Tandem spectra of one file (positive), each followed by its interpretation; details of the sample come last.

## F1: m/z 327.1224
MAJOR (>40%): 83.049 [C5H7O+]
MODERATE (10-40%): 55.055 [C4H7+] / 227.071 [C14H11O3+]
MINOR (<10%): 84.053 / 215.070 [C13H11O3+] / 228.074 / 245.081 [C14H13O4+ (C5H6O lost)] / 327.123 [precursor]
Result: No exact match. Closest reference: (8,8-dimethyl-2,10-dioxo-9H-pyrano[2,3-f]chromen-9-yl) (Z)-2-methylbut-2-enoate, CC=C(C)C(=O)OC1C(=O)c2c(ccc3ccc(=O)oc23)OC1(C)C ([M+H]+ 343.1176), shifted by -15.9949 (-O). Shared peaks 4, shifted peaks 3. Likely C19H18O5, observed as [M+H]+. Reads as one oxygen fewer (a deoxy form). Elutes at 9.0 min.

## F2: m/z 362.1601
MAJOR (>40%): 83.049 [C5H7O+]
MODERATE (10-40%): 55.055 [C4H7+] / 227.071 [C14H11O3+] / 327.123 [C19H19O5+ (H2O + NH3 lost)]
MINOR (<10%): 84.053 / 90.977 / 203.070 [C12H11O3+] / 215.070 [C13H11O3+] / 245.081 / 328.126
Result: Composition C19H24NO6+; not identified further. Class: Coumarins and derivatives. (p = 1.00). Elutes at 9.1 min.

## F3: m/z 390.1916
MAJOR (>40%): 83.049 [C5H7O+] / 149.024 [C8H5O3+]
MODERATE (10-40%): 55.055 [C4H7+] / 227.071 [C14H11O3+] / 269.080 / 327.124 [C19H19O5+ (C2H9NO lost)]
MINOR (<10%): 57.070 [C4H9+] / 139.039 [C7H7O3+] / 203.035 / 345.098
Result: Ion C21H28NO6+, likely [M+NH4]+ of C21H24O6; structure open. (p = 0.96). Elutes at 9.1 min.

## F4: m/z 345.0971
MAJOR (>40%): 330.073 [C17H14O7+•] / 345.097 [precursor]
MODERATE (10-40%): 55.055 [C4H7+] / 83.049 [C5H7O+] / 227.070 [C14H11O3+]
MINOR (<10%): 105.034 [C7H5O+] / 187.039 [C11H7O3+] / 245.081 [C14H13O4+] / 315.049 [C16H11O7+ (C2H6 lost)] / 331.076
Result: Composition C18H17O7+; not identified further. Class: Flavonoids. (p = 1.00). Elutes at 9.2 min.

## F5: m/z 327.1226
MAJOR (>40%): 227.071 [C14H11O3+]
MODERATE (10-40%): 55.055 [C4H7+] / 83.049 [C5H7O+]
MINOR (<10%): 163.039 / 199.039 [C12H7O3+] / 199.075 [C13H11O2+] / 228.074 / 327.123 [precursor]
Result: Composition C19H19O5+; not identified further. Class: Coumarins and derivatives. (p = 1.00). Elutes at 9.2 min.

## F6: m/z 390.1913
MAJOR (>40%): 83.049 [C5H7O+] / 227.070 [C14H11O3+]
MODERATE (10-40%): 55.055 [C4H7+] / 149.023 [C8H5O3+] / 187.039 [C11H7O3+] / 245.081 [C14H13O4+]
MINOR (<10%): 101.060 / 199.076 / 228.073 / 327.123 [C19H19O5+ (C2H9NO lost)]
Result: Ion C21H28NO6+, likely [M+NH4]+ of C21H24O6; structure open. Class: Coumarins and derivatives. (p = 0.99). Elutes at 9.3 min.
Possible structures for C21H24O6 [M+NH4]+ (probability): CC=C(C)C(=O)OC1C(OCC)c2c(ccc3ccc(=O)oc23)OC1(C)C (36%); CCOC1c2c(ccc3ccc(=O)oc23)OC(C)(C)C1OC(=O)C=C(C)C (in silico) (3%); none of these (61%)

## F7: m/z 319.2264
MAJOR (>40%): 159.117 [C12H15+] / 203.180 [C15H23+] / 209.133 / 227.179 [C17H23+ (C3H8O3 lost)] / 251.179 [C19H23+ (CH8O3 lost)] / 269.190 [C19H25O+ (CH6O2 lost)] / 301.216 [C20H29O2+ (H2O lost)]
MODERATE (10-40%): 145.101 [C11H13+] / 195.117 / 201.164 [C15H21+]
Result: Composition C20H31O3+; not identified further. (p = 1.00). Elutes at 9.4 min.

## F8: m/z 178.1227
MAJOR (>40%): 119.049 [C8H7O+ (C3H9N lost)] / 178.123 [precursor]
MODERATE (10-40%): 58.066 [C3H8N+] / 91.054 [C7H7+ (C4H9NO lost)]
MINOR (<10%): 59.073 / 88.022 / 120.053 / 128.951 / 146.961 / 155.975
Result: Composition C11H16NO+; not identified further. Class: Benzene and substituted derivatives. (p = 1.00). Elutes at 9.4 min.
Possible structures for C11H16NO [M]+ (probability): (3-formylphenyl)methyl-trimethylazanium, C[N+](C)(C)Cc1cccc(C=O)c1 (34%); (2-formylphenyl)methyl-trimethylazanium, C[N+](C)(C)Cc1ccccc1C=O (27%); trimethyl(phenacyl)azanium, C[N+](C)(C)CC(=O)c1ccccc1 (16%); (4-formylphenyl)methyl-trimethylazanium, C[N+](C)(C)Cc1ccc(C=O)cc1 (4%); none of these (19%)

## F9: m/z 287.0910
MAJOR (>40%): 203.034 [C11H7O4+ (C5H8O lost)]
MODERATE (10-40%): 67.055 [C5H7+] / 85.065 [C5H9O+]
MINOR (<10%): 57.070 / 65.039 / 201.019 / 204.038 / 227.070 / 269.081 [C16H13O4+ (H2O lost)] / 287.091 [precursor]
Result: Composition C16H15O5+; not identified further. Class: Coumarins and derivatives. Possibly formed in the source. (p = 1.00). Elutes at 9.6 min.

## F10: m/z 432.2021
MAJOR (>40%): 203.034 [C11H7O4+]
MODERATE (10-40%): 85.065 [C5H9O+] / 119.086 [C9H11+] / 135.081 [C9H11O+] / 269.081 [C16H13O4+] / 287.091 [C16H15O5+]
MINOR (<10%): 67.055 [C5H7+] / 163.039 [C9H7O3+] / 201.019 / 204.037
Result: Ion C23H30NO7+, likely [M+NH4]+ of C23H26O7; structure open. Class: Coumarins and derivatives. (p = 0.98). Elutes at 9.6 min.

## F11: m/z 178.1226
MAJOR (>40%): 119.049 [C8H7O+ (C3H9N lost)] / 178.123 [precursor]
MODERATE (10-40%): 58.066 [C3H8N+] / 91.054 [C7H7+ (C4H9NO lost)]
MINOR (<10%): 59.074 / 88.022 / 120.053 / 128.951 / 146.961 / 155.975
Result: Composition C11H16NO+; not identified further. Class: Benzene and substituted derivatives. (p = 1.00). Elutes at 9.7 min.
Possible structures for C11H16NO [M]+ (probability): (3-formylphenyl)methyl-trimethylazanium, C[N+](C)(C)Cc1cccc(C=O)c1 (34%); (2-formylphenyl)methyl-trimethylazanium, C[N+](C)(C)Cc1ccccc1C=O (27%); trimethyl(phenacyl)azanium, C[N+](C)(C)CC(=O)c1ccccc1 (16%); (4-formylphenyl)methyl-trimethylazanium, C[N+](C)(C)Cc1ccc(C=O)cc1 (4%); none of these (19%)

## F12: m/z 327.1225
MAJOR (>40%): 327.123 [precursor]
MODERATE (10-40%): 279.065 [C17H11O4+ (C2H8O lost)] / 297.075 [C17H13O5+ (C2H6 lost)]
MINOR (<10%): 251.070 [C16H11O3+ (C3H8O2 lost)] / 265.086 [C17H13O3+ (C2H6O2 lost)] / 266.093 / 281.081 [C17H13O4+ (C2H6O lost)] / 283.096 [C17H15O4+ (C2H4O lost)] / 298.079 / 312.099 [C18H16O5+•]
Result: Composition C19H19O5+; not identified further. (p = 0.99). Elutes at 9.7 min.

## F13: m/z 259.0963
MAJOR (>40%): 259.096 [precursor]
MODERATE (10-40%): 153.070 [C12H9+] / 155.086 [C12H11+] / 165.070 [C13H9+ (C2H6O4 lost)] / 171.080 [C12H11O+ (C3H4O3 lost)] / 181.065 [C13H9O+ (C2H6O3 lost)] / 199.076 [C13H11O2+ (C2H4O2 lost)] / 212.047 [C13H8O3+•] / 227.071 [C14H11O3+ (CH4O lost)]
MINOR (<10%): 121.065 [C8H9O+]
Result: Composition C15H15O4+; not identified further. (p = 1.00). Elutes at 9.7 min.

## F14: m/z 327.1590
MAJOR (>40%): 175.112 [C12H15O+] / 189.055 [C11H9O3+] / 203.070 [C12H11O3+] / 229.086 [C14H13O3+ (C6H10O lost)] / 309.148 [C20H21O3+ (H2O lost)]
MODERATE (10-40%): 135.044 [C8H7O2+] / 157.101 [C12H13+] / 241.086 [C15H13O3+ (C5H10O lost)] / 267.101 [C17H15O3+ (C3H8O lost)] / 281.117 [C18H17O3+ (C2H6O lost)]
Result: Composition C20H23O4+; not identified further. (p = 1.00). Elutes at 9.8 min.

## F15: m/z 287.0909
MAJOR (>40%): 203.034 [C11H7O4+ (C5H8O lost)]
MODERATE (10-40%): 67.055 [C5H7+] / 85.065 [C5H9O+]
MINOR (<10%): 65.039 / 69.070 / 173.023 / 201.018 / 204.037 / 269.081 [C16H13O4+ (H2O lost)] / 287.091 [precursor]
Result: Composition C16H15O5+; not identified further. Class: Coumarins and derivatives. (p = 1.00). Elutes at 9.8 min.

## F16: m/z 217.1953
MAJOR (>40%): 109.101 [C8H13+] / 147.117 [C11H15+ (C5H10 lost)] / 176.972 / 217.195 [precursor]
MODERATE (10-40%): 81.070 [C6H9+] / 95.086 [C7H11+] / 119.086 [C9H11+ (C7H14 lost)] / 121.101 [C9H13+ (C7H12 lost)] / 123.117 [C9H15+ (C7H10 lost)] / 161.132 [C12H17+ (C4H8 lost)]
Result: Composition C16H25+; not identified further. (p = 1.00). Elutes at 9.8 min.

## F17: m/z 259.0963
MAJOR (>40%): 95.049 [C6H7O+] / 175.075 [C11H11O2+ (C4H4O2 lost)] / 185.096 [C13H13O+ (C2H2O3 lost)] / 203.070 [C12H11O3+ (C3H4O lost)] / 203.107 [C13H15O2+ (C2O2 lost)] / 213.091 [C14H13O2+ (CH2O2 lost)] / 231.101 [C14H15O3+ (CO lost)] / 241.087 [C15H13O3+ (H2O lost)] / 259.096 [precursor]
MODERATE (10-40%): 217.086 [C13H13O3+ (C2H2O lost)]
Result: Composition C15H15O4+; not identified further. (p = 1.00). Elutes at 10.0 min.

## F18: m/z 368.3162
MAJOR (>40%): 93.070 [C7H9+] / 95.086 [C7H11+] / 107.086 [C8H11+] / 135.117 [C10H15+]
MODERATE (10-40%): 59.050 / 69.070 / 81.070 [C6H9+] / 83.086 [C6H11+] / 109.101 [C8H13+] / 153.127 [C10H17O+]
Result: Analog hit: FA 18:1;O | [M+CH3CN+H]+ | delta +28.0313 | +C2H4. (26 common, 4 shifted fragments) Likely C20H38O3, observed as [M+CH3CN+H]+. The scaffold is a hypothesis. Elutes at 10.0 min.

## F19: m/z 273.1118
MAJOR (>40%): 273.112 [precursor]
MODERATE (10-40%): 109.065 [C7H9O+] / 231.102 [C14H15O3+ (C2H2O lost)]
MINOR (<10%): 81.070 [C6H9+] / 165.055 [C9H9O3+] / 186.104 [C13H14O+•] / 203.070 [C12H11O3+ (C4H6O lost)] / 219.065 [C12H11O4+ (C4H6 lost)] / 245.117 [C15H17O3+ (CO lost)] / 255.102 [C16H15O3+ (H2O lost)]
Result: Composition C16H17O4+; not identified further. (p = 0.99). Elutes at 10.0 min.

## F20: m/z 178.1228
MAJOR (>40%): 119.049 [C8H7O+ (C3H9N lost)] / 178.123 [precursor]
MODERATE (10-40%): 58.066 [C3H8N+] / 91.054 [C7H7+ (C4H9NO lost)]
MINOR (<10%): 120.053 / 128.951 / 137.096 / 146.962 / 155.975
Result: Composition C11H16NO+; not identified further. (p = 1.00). Elutes at 10.1 min.
Possible structures for C11H16NO [M]+ (probability): (3-formylphenyl)methyl-trimethylazanium, C[N+](C)(C)Cc1cccc(C=O)c1 (34%); (2-formylphenyl)methyl-trimethylazanium, C[N+](C)(C)Cc1ccccc1C=O (27%); trimethyl(phenacyl)azanium, C[N+](C)(C)CC(=O)c1ccccc1 (16%); (4-formylphenyl)methyl-trimethylazanium, C[N+](C)(C)Cc1ccc(C=O)cc1 (4%); none of these (19%)

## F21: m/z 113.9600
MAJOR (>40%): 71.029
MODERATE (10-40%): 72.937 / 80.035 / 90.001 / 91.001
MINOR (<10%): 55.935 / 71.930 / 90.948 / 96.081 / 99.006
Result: Unassigned. Elutes at 10.1 min.

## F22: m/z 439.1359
MAJOR (>40%): 339.084 [C17H16NaO6+]
MODERATE (10-40%): 238.995 / 254.019 [C12H7NaO5+•] / 255.026 [C12H8NaO5+] / 311.055 [C17H11O6+] / 340.088 / 383.113 [C21H19O7+ (CH5NaO lost)] / 439.134 [precursor]
MINOR (<10%): 293.044 / 384.116
Result: Ion C22H24NaO8+, likely [M+Na]+ of C22H24O8; structure open. Class: Coumarins and derivatives. This ion alone may not settle the call. (p = 0.91). Elutes at 10.2 min.

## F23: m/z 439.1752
MAJOR (>40%): 311.054 [C17H11O6+] / 383.113 [C21H19O7+ (C4H8 lost)]
MODERATE (10-40%): 254.018 / 293.044 [C17H9O5+] / 339.084 / 384.116
MINOR (<10%): 238.995 / 312.058 / 365.102 [C21H17O6+ (C4H10O lost)] / 439.177 [precursor]
Result: Ion C25H27O7+, likely [M+H]+ of C25H26O7; structure open. Class: Isoflavonoids. (p = 0.90). Elutes at 10.2 min.

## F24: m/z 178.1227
MAJOR (>40%): 119.049 [C8H7O+ (C3H9N lost)] / 178.123 [precursor]
MODERATE (10-40%): 58.066 [C3H8N+] / 91.054 [C7H7+ (C4H9NO lost)]
MINOR (<10%): 59.073 / 88.969 / 120.052 / 128.951 / 146.961 / 155.975
Result: Composition C11H16NO+; not identified further. (p = 1.00). Elutes at 10.3 min.
Possible structures for C11H16NO [M]+ (probability): (3-formylphenyl)methyl-trimethylazanium, C[N+](C)(C)Cc1cccc(C=O)c1 (34%); (2-formylphenyl)methyl-trimethylazanium, C[N+](C)(C)Cc1ccccc1C=O (27%); trimethyl(phenacyl)azanium, C[N+](C)(C)CC(=O)c1ccccc1 (16%); (4-formylphenyl)methyl-trimethylazanium, C[N+](C)(C)Cc1ccc(C=O)cc1 (4%); none of these (19%)

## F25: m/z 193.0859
MAJOR (>40%): 105.070 [C8H9+ (C3H4O3 lost)] / 118.041 [C8H6O+•] / 133.065 [C9H9O+ (C2H4O2 lost)] / 135.044 [C8H7O2+ (C3H6O lost)] / 165.091 [C10H13O2+ (CO lost)]
MODERATE (10-40%): 58.066 / 124.052 [C7H8O2+•] / 135.081 [C9H11O+ (C2H2O2 lost)] / 150.068 [C9H10O2+•] / 193.086 [precursor]
Result: Composition C11H13O3+; not identified further. (p = 1.00). Elutes at 10.3 min.

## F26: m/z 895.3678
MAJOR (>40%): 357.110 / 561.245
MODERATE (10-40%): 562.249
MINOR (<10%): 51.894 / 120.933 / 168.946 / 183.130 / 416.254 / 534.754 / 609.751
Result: Unassigned. Elutes at 10.4 min.

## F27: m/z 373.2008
MAJOR (>40%): 125.023 [C6H5O3+]
MODERATE (10-40%): 109.065 [C7H9O+] / 123.080 [C8H11O+]
MINOR (<10%): 121.102 [C9H13+] / 151.075 [C9H11O2+] / 193.086 [C11H13O3+] / 273.148 [C17H21O3+] / 282.278 / 301.143 [C18H21O4+ (C4H8O lost)] / 355.190 [C22H27O4+ (H2O lost)]
Result: Composition C22H29O5+; not identified further. (p = 1.00). Elutes at 10.4 min.

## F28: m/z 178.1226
MAJOR (>40%): 119.049 [C8H7O+ (C3H9N lost)] / 178.123 [precursor]
MODERATE (10-40%): 58.066 [C3H8N+] / 91.054 [C7H7+ (C4H9NO lost)]
MINOR (<10%): 55.935 / 59.074 / 120.053 / 128.951 / 146.961 / 155.975
Result: Composition C11H16NO+; not identified further. (p = 1.00). Elutes at 10.4 min.
Possible structures for C11H16NO [M]+ (probability): (3-formylphenyl)methyl-trimethylazanium, C[N+](C)(C)Cc1cccc(C=O)c1 (34%); (2-formylphenyl)methyl-trimethylazanium, C[N+](C)(C)Cc1ccccc1C=O (27%); trimethyl(phenacyl)azanium, C[N+](C)(C)CC(=O)c1ccccc1 (16%); (4-formylphenyl)methyl-trimethylazanium, C[N+](C)(C)Cc1ccc(C=O)cc1 (4%); none of these (19%)

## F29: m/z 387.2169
MAJOR (>40%): 151.076 [C9H11O2+]
MODERATE (10-40%): 125.096 [C8H13O+] / 165.055 [C9H9O3+] / 165.091 [C10H13O2+] / 177.091 [C11H13O2+] / 340.167 [C21H24O4+•]
MINOR (<10%): 203.070 [C12H11O3+] / 229.086 [C14H13O3+] / 306.055 / 327.157
Result: Composition C23H31O5+; not identified further. (p = 0.99). Elutes at 10.6 min.

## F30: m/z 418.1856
MAJOR (>40%): 83.049 [C5H7O+]
MODERATE (10-40%): 227.070 [C14H11O3+] / 327.122 [C19H19O5+ (C3H9NO2 lost)]
MINOR (<10%): 55.055 / 84.053 / 228.074 / 245.081 / 281.117 / 328.126
Result: Ion C22H28NO7+, likely [M+NH4]+ of C22H24O7; structure open. Class: Coumarins and derivatives. (p = 0.99). Elutes at 10.9 min.
Possible structures for C22H24O7 [M+NH4]+ (probability): CCC(=O)OC1c2c(ccc3ccc(=O)oc23)OC(C)(C)C1OC(=O)C=C(C)C (in silico) (17%); CC=C(C)C(=O)OC1C(OC(=O)CC)c2c(ccc3ccc(=O)oc23)OC1(C)C (in silico) (5%); none of these (78%)

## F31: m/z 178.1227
MAJOR (>40%): 119.049 [C8H7O+ (C3H9N lost)] / 178.123 [precursor]
MODERATE (10-40%): 58.066 [C3H8N+] / 91.054 [C7H7+ (C4H9NO lost)]
MINOR (<10%): 55.935 / 59.073 / 128.951 / 146.961 / 155.975
Result: Composition C11H16NO+; not identified further. (p = 1.00). Elutes at 10.9 min.
Possible structures for C11H16NO [M]+ (probability): (3-formylphenyl)methyl-trimethylazanium, C[N+](C)(C)Cc1cccc(C=O)c1 (34%); (2-formylphenyl)methyl-trimethylazanium, C[N+](C)(C)Cc1ccccc1C=O (27%); trimethyl(phenacyl)azanium, C[N+](C)(C)CC(=O)c1ccccc1 (16%); (4-formylphenyl)methyl-trimethylazanium, C[N+](C)(C)Cc1ccc(C=O)cc1 (4%); none of these (19%)

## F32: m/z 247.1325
MAJOR (>40%): 124.087 / 216.115 [C14H16O2+•] / 247.133 [precursor]
MODERATE (10-40%): 173.096 [C12H13O+ (C3H6O2 lost)] / 217.120 / 232.110 [C14H16O3+•]
MINOR (<10%): 116.972 / 187.112 / 201.091 [C13H13O2+ (C2H6O lost)] / 217.087 [C13H13O3+ (C2H6 lost)]
Result: Composition C15H19O3+; not identified further. (p = 1.00). Elutes at 11.0 min.

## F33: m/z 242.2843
MAJOR (>40%): 242.284 [precursor]
MODERATE (10-40%): 57.070 [C4H9+] / 71.086 [C5H11+] / 85.101 [C6H13+] / 177.956
MINOR (<10%): 113.964 / 118.943 / 141.958 / 159.969 / 195.967
Result: Composition C16H36N+; not identified further. Class: Organonitrogen compounds. (p = 1.00). Elutes at 11.1 min.

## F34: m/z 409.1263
MAJOR (>40%): 83.049 [C5H7O+] / 409.126 [precursor]
MODERATE (10-40%): 55.055 [C4H7+] / 227.071 [C14H11O3+] / 327.123 [C19H19O5+ (C2H3NaO2 lost)]
MINOR (<10%): 84.053 / 215.071 / 245.080 / 251.068 / 349.105 [C19H18NaO5+ (C2H4O2 lost)]
Result: Ion C21H22NaO7+, likely [M+Na]+ of C21H22O7; structure open. Class: Coumarins and derivatives. (p = 0.99). Elutes at 11.1 min.
Possible structures for C21H22O7 [M+Na]+ (probability): CC=C(C)C(=O)OC1C(OC(C)=O)c2c(ccc3ccc(=O)oc23)OC1(C)C (27%); Samidin, CC(=O)OC1c2c(ccc3ccc(=O)oc23)OC(C)(C)C1OC(=O)C=C(C)C (22%); CC=C(C)C(=O)OC1C(=O)Oc2c(ccc3c2C=CC(C)(C)O3)C1OC(C)=O (5%); Isosamidin, CC(=O)OC1C(OC(=O)C=C(C)C)c2c(ccc3ccc(=O)oc23)OC1(C)C (4%); none of these (42%)

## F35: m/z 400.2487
MAJOR (>40%): 135.044 [C8H7O2+]
MODERATE (10-40%): 107.049 [C7H7O+] / 121.101 [C9H13+] / 281.154 [C19H21O2+] / 327.159 [C20H23O4+ (C4H11N lost)] / 400.248 [precursor]
MINOR (<10%): 123.044 [C7H7O2+] / 131.085 [C10H11+] / 137.060 [C8H9O2+] / 227.107 [C15H15O2+]
Result: Composition C24H34NO4+; not identified further. Class: Benzodioxoles. (p = 0.99). Elutes at 11.2 min.

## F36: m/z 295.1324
MAJOR (>40%): 121.065 [C8H9O+] / 161.060 [C10H9O2+ (piece *C(=O)C=Cc1ccc(OC)cc1)] / 187.075 [C12H11O2+ (piece *C=CC(=O)C=Cc1ccc(OC)cc1)] / 295.133 [precursor]
MODERATE (10-40%): 105.070 [C8H9+] / 133.065 [C9H9O+ (piece *C=Cc1ccc(OC)cc1)] / 135.044 [C8H7O2+] / 145.065 [C10H9O+] / 159.081 [C11H11O+]
MINOR (<10%): 144.057 [C10H8O+•]
Result: Level 2: 1,5-bis(4-methoxyphenyl)penta-1,4-dien-3-one | C19H18O3 | [M+H]+ | COc1ccc(C=CC(=O)C=Cc2ccc(OC)cc2)cc1. Elutes at 11.2 min.

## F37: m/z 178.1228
MAJOR (>40%): 119.049 [C8H7O+ (C3H9N lost)] / 178.123 [precursor]
MODERATE (10-40%): 58.066 [C3H8N+] / 91.054 [C7H7+ (C4H9NO lost)]
MINOR (<10%): 59.073 / 88.022 / 120.053 / 128.951 / 146.961 / 155.975
Result: Composition C11H16NO+; not identified further. (p = 1.00). Elutes at 11.3 min.
Possible structures for C11H16NO [M]+ (probability): (3-formylphenyl)methyl-trimethylazanium, C[N+](C)(C)Cc1cccc(C=O)c1 (34%); (2-formylphenyl)methyl-trimethylazanium, C[N+](C)(C)Cc1ccccc1C=O (27%); trimethyl(phenacyl)azanium, C[N+](C)(C)CC(=O)c1ccccc1 (16%); (4-formylphenyl)methyl-trimethylazanium, C[N+](C)(C)Cc1ccc(C=O)cc1 (4%); none of these (19%)

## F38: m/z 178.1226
MAJOR (>40%): 119.049 [C8H7O+ (C3H9N lost)] / 178.123 [precursor]
MODERATE (10-40%): 58.066 [C3H8N+] / 91.054 [C7H7+ (C4H9NO lost)]
MINOR (<10%): 55.935 / 59.073 / 120.053 / 128.951 / 146.961 / 155.975
Result: Composition C11H16NO+; not identified further. (p = 1.00). Elutes at 11.5 min.
Possible structures for C11H16NO [M]+ (probability): (3-formylphenyl)methyl-trimethylazanium, C[N+](C)(C)Cc1cccc(C=O)c1 (34%); (2-formylphenyl)methyl-trimethylazanium, C[N+](C)(C)Cc1ccccc1C=O (27%); trimethyl(phenacyl)azanium, C[N+](C)(C)CC(=O)c1ccccc1 (16%); (4-formylphenyl)methyl-trimethylazanium, C[N+](C)(C)Cc1ccc(C=O)cc1 (4%); none of these (19%)

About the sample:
Mass spectrometer: Q-Exactive plus
Sample: material: NIH standard mixture; run type: standard; method: MS1 resolution 35K, TOP4; dose: concentration level 1
Project: MassFuser evaluation - NIH and NIST datasets
